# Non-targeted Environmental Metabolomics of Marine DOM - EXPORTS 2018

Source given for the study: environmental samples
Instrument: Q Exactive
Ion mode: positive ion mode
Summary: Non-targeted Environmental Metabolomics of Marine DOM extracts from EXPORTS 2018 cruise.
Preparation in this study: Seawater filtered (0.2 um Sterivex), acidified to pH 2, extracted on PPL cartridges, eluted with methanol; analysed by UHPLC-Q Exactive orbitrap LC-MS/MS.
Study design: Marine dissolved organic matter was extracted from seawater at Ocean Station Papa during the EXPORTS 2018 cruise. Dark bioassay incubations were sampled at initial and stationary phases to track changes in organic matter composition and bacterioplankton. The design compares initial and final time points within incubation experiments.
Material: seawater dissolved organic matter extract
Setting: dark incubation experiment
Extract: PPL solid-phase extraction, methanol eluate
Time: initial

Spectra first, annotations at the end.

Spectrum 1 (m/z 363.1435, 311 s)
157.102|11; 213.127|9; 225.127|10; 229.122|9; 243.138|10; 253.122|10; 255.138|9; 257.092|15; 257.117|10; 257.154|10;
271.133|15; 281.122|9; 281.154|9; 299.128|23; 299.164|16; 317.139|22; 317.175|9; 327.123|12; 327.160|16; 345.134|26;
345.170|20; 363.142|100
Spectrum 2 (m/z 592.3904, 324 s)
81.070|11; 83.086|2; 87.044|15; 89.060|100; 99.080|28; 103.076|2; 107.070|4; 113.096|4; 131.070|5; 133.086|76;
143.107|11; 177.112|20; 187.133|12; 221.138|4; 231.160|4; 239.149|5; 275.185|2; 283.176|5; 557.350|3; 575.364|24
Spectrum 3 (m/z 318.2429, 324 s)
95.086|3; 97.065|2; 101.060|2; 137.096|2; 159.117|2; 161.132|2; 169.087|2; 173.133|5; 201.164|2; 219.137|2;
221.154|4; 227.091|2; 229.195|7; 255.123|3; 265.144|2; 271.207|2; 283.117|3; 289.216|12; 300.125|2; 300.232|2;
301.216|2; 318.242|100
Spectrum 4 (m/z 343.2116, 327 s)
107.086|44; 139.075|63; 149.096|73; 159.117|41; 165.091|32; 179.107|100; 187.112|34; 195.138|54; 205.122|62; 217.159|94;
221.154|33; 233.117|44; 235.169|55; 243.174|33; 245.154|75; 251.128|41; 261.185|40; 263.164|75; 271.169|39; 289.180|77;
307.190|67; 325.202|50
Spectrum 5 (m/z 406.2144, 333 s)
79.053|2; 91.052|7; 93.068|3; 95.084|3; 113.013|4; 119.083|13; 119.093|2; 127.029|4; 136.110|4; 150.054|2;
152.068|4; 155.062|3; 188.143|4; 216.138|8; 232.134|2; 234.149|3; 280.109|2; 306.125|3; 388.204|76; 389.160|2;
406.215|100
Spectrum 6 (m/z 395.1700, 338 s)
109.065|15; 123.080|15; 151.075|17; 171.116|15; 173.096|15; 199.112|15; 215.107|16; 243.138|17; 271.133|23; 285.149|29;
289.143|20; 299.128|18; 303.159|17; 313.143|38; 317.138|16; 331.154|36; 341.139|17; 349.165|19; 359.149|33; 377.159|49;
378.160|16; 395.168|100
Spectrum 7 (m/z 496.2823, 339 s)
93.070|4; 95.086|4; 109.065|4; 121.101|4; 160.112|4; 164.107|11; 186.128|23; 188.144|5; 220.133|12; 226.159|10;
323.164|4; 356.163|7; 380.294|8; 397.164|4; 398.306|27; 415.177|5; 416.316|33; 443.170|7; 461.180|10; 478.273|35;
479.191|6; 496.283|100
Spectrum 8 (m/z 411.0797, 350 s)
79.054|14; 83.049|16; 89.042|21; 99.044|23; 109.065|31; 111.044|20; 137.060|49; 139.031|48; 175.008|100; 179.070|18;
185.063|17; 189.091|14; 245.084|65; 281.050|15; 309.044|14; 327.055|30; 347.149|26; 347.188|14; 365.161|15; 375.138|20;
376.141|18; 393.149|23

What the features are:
1 (363.1435): The ion is C19H23O7+. Estimated probability 0.99.
Peak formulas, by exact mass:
- 157.102: C12H13+
- 213.127: C15H17O+
- 225.127: C16H17O+
- 229.122: C15H17O2+
- 243.138: C16H19O2+
- 253.122: C17H17O2+
- 255.138: C17H19O2+
- 257.117: C16H17O3+
- 257.154: C17H21O2+
- 271.133: C17H19O3+ (C2H4O4 lost)
- 299.128: C18H19O4+ (CH2O2 + H2O lost)
- 317.139: C18H21O5+ (CH2O2 lost)
- 327.123: C19H19O5+ (2 H2O lost)
- 345.134: C19H21O6+ (H2O lost)
- 363.142: C19H23O7+ (precursor)
2 (592.3904): C26H58NO13+; most likely C26H54O13 as [M+NH4]+. No structure assigned. Likely class: Organooxygen compounds.
Peak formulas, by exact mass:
- 81.070: C6H9+
- 87.044: C4H7O2+
- 89.060: C4H9O2+
- 99.080: C6H11O+
- 131.070: C6H11O3+
- 133.086: C6H13O3+
- 143.107: C8H15O2+
- 177.112: C8H17O4+
- 187.133: C10H19O3+
- 221.138: C10H21O5+
- 239.149: C10H23O6+
- 283.176: C12H27O7+
- 575.364: C26H55O13+ (NH3 lost)
3 (318.2429): C20H32NO2+; most likely C20H31NO2 as [M+H]+. No structure assigned.
Peak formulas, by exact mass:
- 95.086: C7H11+
- 97.065: C6H9O+
- 101.060: C5H9O2+
- 137.096: C9H13O+
- 159.117: C12H15+
- 161.132: C12H17+
- 173.133: C13H17+
- 201.164: C15H21+
- 219.137: C14H19O2+ (C6H13N lost)
- 221.154: C14H21O2+ (C6H11N lost)
- 229.195: C17H25+ (C3H7NO2 lost)
- 271.207: C19H27O+ (CH5NO lost)
- 289.216: C19H29O2+ (CH3N lost)
- 300.232: C20H30NO+ (H2O lost)
- 301.216: C20H29O2+ (NH3 lost)
- 318.242: C20H32NO2+ (precursor)
4 (343.2116): The ion is C18H31O6+.
Peak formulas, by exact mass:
- 107.086: C8H11+
- 139.075: C8H11O2+
- 149.096: C10H13O+
- 159.117: C12H15+
- 165.091: C10H13O2+
- 179.107: C11H15O2+
- 187.112: C13H15O+
- 195.138: C12H19O2+
- 217.159: C15H21O+
- 221.154: C14H21O2+
- 235.169: C15H23O2+
- 243.174: C17H23O+
- 245.154: C16H21O2+ (C2H10O4 lost)
- 261.185: C17H25O2+ (CH6O4 lost)
- 263.164: C16H23O3+ (C2H8O3 lost)
- 271.169: C18H23O2+ (H8O4 lost)
- 289.180: C18H25O3+ (3 H2O lost)
- 307.190: C18H27O4+ (2 H2O lost)
- 325.202: C18H29O5+ (H2O lost)
5 (406.2144): No confident match or formula.
6 (395.1700): Unassigned.
7 (496.2823): Formula only (level 4): ion C26H43NO6P+; adduct uncertain.
Peak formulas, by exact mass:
- 93.070: C7H9+
- 95.086: C7H11+
- 109.065: C7H9O+
- 121.101: C9H13+
- 160.112: C11H14N+
- 164.107: C10H14NO+
- 186.128: C13H16N+
- 188.144: C13H18N+
- 220.133: C13H18NO2+
- 226.159: C16H20N+
- 323.164: C17H26NO3P+•
- 356.163: C17H27NO5P+
- 397.164: C19H28NO6P+•
- 398.306: C26H40NO2+ (H3PO4 lost)
- 416.316: C26H42NO3+ (HPO3 lost)
- 478.273: C26H41NO5P+ (H2O lost)
- 496.283: C26H43NO6P+ (precursor)
8 (411.0797): Best formula C14H12F2N8O3S as [M+H]+; not identified further.
Peak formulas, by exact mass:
- 83.049: C5H7O+
- 89.042: C4H9S+
- 99.044: C5H7O2+
- 109.065: C7H9O+
- 111.044: C6H7O2+
- 281.050: C11H10FN4O2S+
- 327.055: C13H5F2N8O+ (CH8O2S lost)
